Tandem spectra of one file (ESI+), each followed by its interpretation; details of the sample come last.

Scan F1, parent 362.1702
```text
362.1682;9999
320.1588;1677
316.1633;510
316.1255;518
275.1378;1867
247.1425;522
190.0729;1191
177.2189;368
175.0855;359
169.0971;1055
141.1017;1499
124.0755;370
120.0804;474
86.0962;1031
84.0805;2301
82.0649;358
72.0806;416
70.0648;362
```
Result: Best ion formula, uncertain: C18H24N3O5+. (p = 0.87). Eluted at 4.2 min.
Peak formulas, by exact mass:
  70.0648 C4H8N+
  72.0806 C4H10N+
  82.0649 C5H8N+
  84.0805 C5H10N+
  86.0962 C5H12N+
  120.0804 C8H10N+
  124.0755 C7H10NO+
  141.1017 C7H13N2O+
  169.0971 C8H13N2O2+
  175.0855 C10H11N2O+
  190.0729 C10H10N2O2+•
  247.1425 C14H19N2O2+
  275.1378 C15H19N2O3+
  316.1633 C17H22N3O3+
  320.1588 C16H22N3O4+
  362.1682 C18H24N3O5+ (precursor)

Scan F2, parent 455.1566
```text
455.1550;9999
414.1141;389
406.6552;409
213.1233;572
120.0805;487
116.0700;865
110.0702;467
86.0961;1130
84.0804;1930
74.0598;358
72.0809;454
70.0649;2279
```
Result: Likely formula C22H28N2O6 ([M+K]+, ion C22H28KN2O6+). Class: Phenols. This ion alone may not settle the call. (p = 0.90). Eluted at 3.9 min.
Peak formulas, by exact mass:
  70.0649 C4H8N+
  72.0809 C4H10N+
  74.0598 C3H8NO+
  84.0804 C5H10N+
  86.0961 C5H12N+
  116.0700 C5H10NO2+
  120.0805 C8H10N+
  455.1550 C22H28KN2O6+ (precursor)

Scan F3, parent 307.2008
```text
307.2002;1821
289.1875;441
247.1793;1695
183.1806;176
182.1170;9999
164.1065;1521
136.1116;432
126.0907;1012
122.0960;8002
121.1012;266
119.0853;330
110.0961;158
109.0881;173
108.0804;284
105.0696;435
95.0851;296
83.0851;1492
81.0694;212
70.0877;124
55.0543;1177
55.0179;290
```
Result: Best ion formula, uncertain: C17H27N2O3+. (p = 0.51). Eluted at 5.2 min.
Peak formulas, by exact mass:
  55.0543 C4H7+
  83.0851 C6H11+
  105.0696 C8H9+
  122.0960 C8H12N+
  126.0907 C7H12NO+
  136.1116 C9H14N+
  164.1065 C10H14NO+
  182.1170 C10H16NO2+
  247.1793 C15H23N2O+
  307.2002 C17H27N2O3+ (precursor)

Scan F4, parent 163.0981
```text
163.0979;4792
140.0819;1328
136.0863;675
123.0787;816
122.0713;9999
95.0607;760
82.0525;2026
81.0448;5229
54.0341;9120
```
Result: The ion is C8H11N4+. (p = 1.00). Eluted at 9.2 min.
Peak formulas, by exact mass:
  54.0341 C3H4N+
  81.0448 C4H5N2+
  95.0607 C5H7N2+
  122.0713 C6H8N3+
  136.0863 C7H10N3+
  163.0979 C8H11N4+ (precursor)

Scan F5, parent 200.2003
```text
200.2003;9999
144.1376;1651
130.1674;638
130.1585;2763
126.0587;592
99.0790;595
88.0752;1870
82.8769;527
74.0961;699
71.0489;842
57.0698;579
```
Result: Likely formula C12H25NO ([M+H]+, ion C12H26NO+). (p = 0.97). Eluted at 6.9 min.
Chance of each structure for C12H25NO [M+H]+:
  N,N-dibutylbutanamide, CCCCN(CCCC)C(=O)CCC (0.47)
  not listed (0.53)
Peak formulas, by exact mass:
  57.0698 C4H9+
  71.0489 C4H7O+
  74.0961 C4H12N+
  88.0752 C4H10NO+
  130.1585 C8H20N+
  144.1376 C8H18NO+
  200.2003 C12H26NO+ (precursor)

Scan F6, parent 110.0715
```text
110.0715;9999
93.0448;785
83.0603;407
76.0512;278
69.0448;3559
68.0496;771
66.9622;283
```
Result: The ion is C5H8N3+. (p = 1.00). Eluted at 9.3 min.
Peak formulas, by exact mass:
  68.0496 C4H6N+
  69.0448 C3H5N2+
  83.0603 C4H7N2+
  93.0448 C5H5N2+
  110.0715 C5H8N3+ (precursor)

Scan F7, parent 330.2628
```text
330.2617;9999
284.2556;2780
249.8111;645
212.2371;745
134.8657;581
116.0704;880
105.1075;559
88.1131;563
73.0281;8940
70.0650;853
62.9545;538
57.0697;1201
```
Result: The ion is C18H36NO4+. (p = 0.99). Eluted at 6.2 min.
Peak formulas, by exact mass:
  57.0697 C4H9+
  70.0650 C4H8N+
  73.0281 C3H5O2+
  116.0704 C5H10NO2+
  212.2371 C14H30N+
  284.2556 C17H34NO2+
  330.2617 C18H36NO4+ (precursor)

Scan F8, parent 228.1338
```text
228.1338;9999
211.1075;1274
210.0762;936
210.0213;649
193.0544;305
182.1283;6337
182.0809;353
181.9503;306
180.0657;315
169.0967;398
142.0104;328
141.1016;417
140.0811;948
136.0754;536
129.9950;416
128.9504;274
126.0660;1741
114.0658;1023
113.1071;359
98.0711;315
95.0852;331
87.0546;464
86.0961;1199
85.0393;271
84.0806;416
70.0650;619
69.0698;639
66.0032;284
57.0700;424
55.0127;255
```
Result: Likely formula C10H17N3O3 ([M+H]+, ion C10H18N3O3+). Class: Carboxylic acids and derivatives. (p = 0.77). Eluted at 3.1 min.
Peak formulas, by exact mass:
  57.0700 C4H9+
  69.0698 C5H9+
  70.0650 C4H8N+
  84.0806 C5H10N+
  85.0393 C3H5N2O+
  86.0961 C5H12N+
  87.0546 C3H7N2O+
  95.0852 C7H11+
  98.0711 C4H8N3+
  113.1071 C6H13N2+
  114.0658 C4H8N3O+
  126.0660 C5H8N3O+
  136.0754 C8H10NO+
  140.0811 C6H10N3O+
  141.1016 C7H13N2O+
  169.0967 C8H13N2O2+
  182.0809 C9H12NO3+
  182.1283 C9H16N3O+
  211.1075 C10H15N2O3+
  228.1338 C10H18N3O3+ (precursor)

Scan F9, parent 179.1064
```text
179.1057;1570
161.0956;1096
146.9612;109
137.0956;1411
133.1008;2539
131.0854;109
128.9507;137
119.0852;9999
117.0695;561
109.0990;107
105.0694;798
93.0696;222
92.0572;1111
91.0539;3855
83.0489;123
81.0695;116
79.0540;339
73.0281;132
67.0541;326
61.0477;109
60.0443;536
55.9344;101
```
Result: The ion is C11H15O2+. (p = 1.00). Eluted at 4.0 min.
Peak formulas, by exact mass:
  91.0539 C7H7+
  105.0694 C8H9+
  117.0695 C9H9+
  119.0852 C9H11+
  133.1008 C10H13+
  137.0956 C9H13O+
  161.0956 C11H13O+
  179.1057 C11H15O2+ (precursor)

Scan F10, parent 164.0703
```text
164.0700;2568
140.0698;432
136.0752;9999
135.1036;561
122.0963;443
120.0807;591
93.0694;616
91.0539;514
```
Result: The ion is C9H10NO2+. (p = 0.99). Eluted at 4.6 min.
Peak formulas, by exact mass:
  91.0539 C7H7+
  93.0694 C7H9+
  120.0807 C8H10N+
  136.0752 C8H10NO+
  164.0700 C9H10NO2+ (precursor)

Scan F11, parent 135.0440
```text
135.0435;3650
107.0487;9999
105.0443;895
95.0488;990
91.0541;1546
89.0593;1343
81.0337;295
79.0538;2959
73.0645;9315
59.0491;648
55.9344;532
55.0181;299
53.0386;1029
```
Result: The ion is C8H7O2+. (p = 1.00). Eluted at 3.3 min.
Peak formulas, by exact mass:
  53.0386 C4H5+
  79.0538 C6H7+
  91.0541 C7H7+
  107.0487 C7H7O+
  135.0435 C8H7O2+ (precursor)

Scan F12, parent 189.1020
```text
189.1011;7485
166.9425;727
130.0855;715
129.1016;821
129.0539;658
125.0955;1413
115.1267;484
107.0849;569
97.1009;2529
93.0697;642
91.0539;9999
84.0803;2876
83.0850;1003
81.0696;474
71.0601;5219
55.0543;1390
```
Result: Likely formula C11H12N2O ([M+H]+, ion C11H13N2O+). (p = 0.75). Eluted at 3.0 min.
Peak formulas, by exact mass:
  55.0543 C4H7+
  71.0601 C3H7N2+
  81.0696 C6H9+
  84.0803 C5H10N+
  91.0539 C7H7+
  93.0697 C7H9+
  107.0849 C8H11+
  189.1011 C11H13N2O+ (precursor)

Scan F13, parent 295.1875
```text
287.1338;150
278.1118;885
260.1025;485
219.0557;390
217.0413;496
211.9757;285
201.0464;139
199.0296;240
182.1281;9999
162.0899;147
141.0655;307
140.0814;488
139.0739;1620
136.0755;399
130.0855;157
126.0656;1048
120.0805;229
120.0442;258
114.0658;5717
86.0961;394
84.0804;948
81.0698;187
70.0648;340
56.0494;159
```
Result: No annotation. Eluted at 3.1 min.

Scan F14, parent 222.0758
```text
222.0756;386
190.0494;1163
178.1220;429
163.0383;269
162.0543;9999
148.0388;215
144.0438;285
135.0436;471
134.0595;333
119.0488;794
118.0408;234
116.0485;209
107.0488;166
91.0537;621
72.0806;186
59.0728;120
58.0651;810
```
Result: Best ion formula, uncertain: C11H12NO4+. (p = 0.81). Eluted at 4.1 min.
Chance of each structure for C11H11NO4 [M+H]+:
  Methyl 5-hydroxyoxindole-3-acetate, COC(=O)CC1C(=O)Nc2ccc(O)cc21 (0.12)
  not listed (0.88)
Peak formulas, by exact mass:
  58.0651 C3H8N+
  91.0537 C7H7+
  119.0488 C8H7O+
  135.0436 C8H7O2+
  162.0543 C9H8NO2+
  190.0494 C10H8NO3+
  222.0756 C11H12NO4+ (precursor)

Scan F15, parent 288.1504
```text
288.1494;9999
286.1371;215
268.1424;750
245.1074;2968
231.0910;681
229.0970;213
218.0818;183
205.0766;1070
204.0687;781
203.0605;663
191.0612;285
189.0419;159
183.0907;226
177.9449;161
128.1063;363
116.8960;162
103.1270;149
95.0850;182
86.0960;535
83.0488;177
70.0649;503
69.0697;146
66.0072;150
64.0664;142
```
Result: The ion is C16H19FN3O+. Possibly formed in the source. (p = 0.95). Eluted at 3.7 min.
Peak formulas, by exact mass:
  69.0697 C5H9+
  70.0649 C4H8N+
  83.0488 C5H7O+
  86.0960 C5H12N+
  95.0850 C7H11+
  128.1063 C7H14NO+
  183.0907 C12H11N2+
  191.0612 C10H8FN2O+
  203.0605 C11H8FN2O+
  204.0687 C11H9FN2O+•
  205.0766 C11H10FN2O+
  231.0910 C13H12FN2O+
  245.1074 C14H14FN2O+
  268.1424 C16H18N3O+
  288.1494 C16H19FN3O+ (precursor)

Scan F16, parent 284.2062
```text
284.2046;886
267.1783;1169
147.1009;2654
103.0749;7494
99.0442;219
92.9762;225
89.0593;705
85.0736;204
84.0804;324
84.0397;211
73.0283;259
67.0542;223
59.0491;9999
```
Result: Level 3: C12H26O6 | [M+NH4]+ | 2,5,8,11,14,17-Hexaoxaoctadecane or isomer | COCCOCCOCCOCCOCCOC. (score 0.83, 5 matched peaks). Eluted at 4.2 min.
Peak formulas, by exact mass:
  59.0491 C3H7O+
  89.0593 C4H9O2+
  99.0442 C5H7O2+
  103.0749 C5H11O2+
  147.1009 C7H15O3+
  284.2046 C12H30NO6+ (precursor)

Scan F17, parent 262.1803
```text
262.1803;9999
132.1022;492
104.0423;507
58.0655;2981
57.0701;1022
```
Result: The ion is C16H24NO2+. (p = 0.93). Eluted at 9.1 min.
Chance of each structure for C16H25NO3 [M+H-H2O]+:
  Axomadol, COc1cccc(C2(O)CC(O)CCC2CN(C)C)c1 (0.30)
  not listed (0.70)
Peak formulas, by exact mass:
  57.0701 C4H9+
  58.0655 C3H8N+
  132.1022 C6H14NO2+
  262.1803 C16H24NO2+ (precursor)

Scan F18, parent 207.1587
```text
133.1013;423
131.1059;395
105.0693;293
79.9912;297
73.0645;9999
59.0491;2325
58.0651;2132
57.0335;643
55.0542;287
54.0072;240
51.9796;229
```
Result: Likely formula C10H22O4 ([M+H]+, ion C10H23O4+). (p = 0.97). Eluted at 4.6 min.
Chance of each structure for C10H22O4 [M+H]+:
  COCC(C)OCC(C)OCC(C)O (0.44)
  2-[2-(2-methoxypropoxy)propoxy]propan-1-ol, COC(C)COC(C)COC(C)CO (0.04)
  not listed (0.52)
Peak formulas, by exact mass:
  57.0335 C3H5O+
  59.0491 C3H7O+
  73.0645 C4H9O+

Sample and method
Organism: Mus musculus
MS platform: Q Exactive
Strain: C57BL/6J
Method: Q Exactive
Material: feces
Data set: Hyperglycemic Gut Antibiotic Resilience
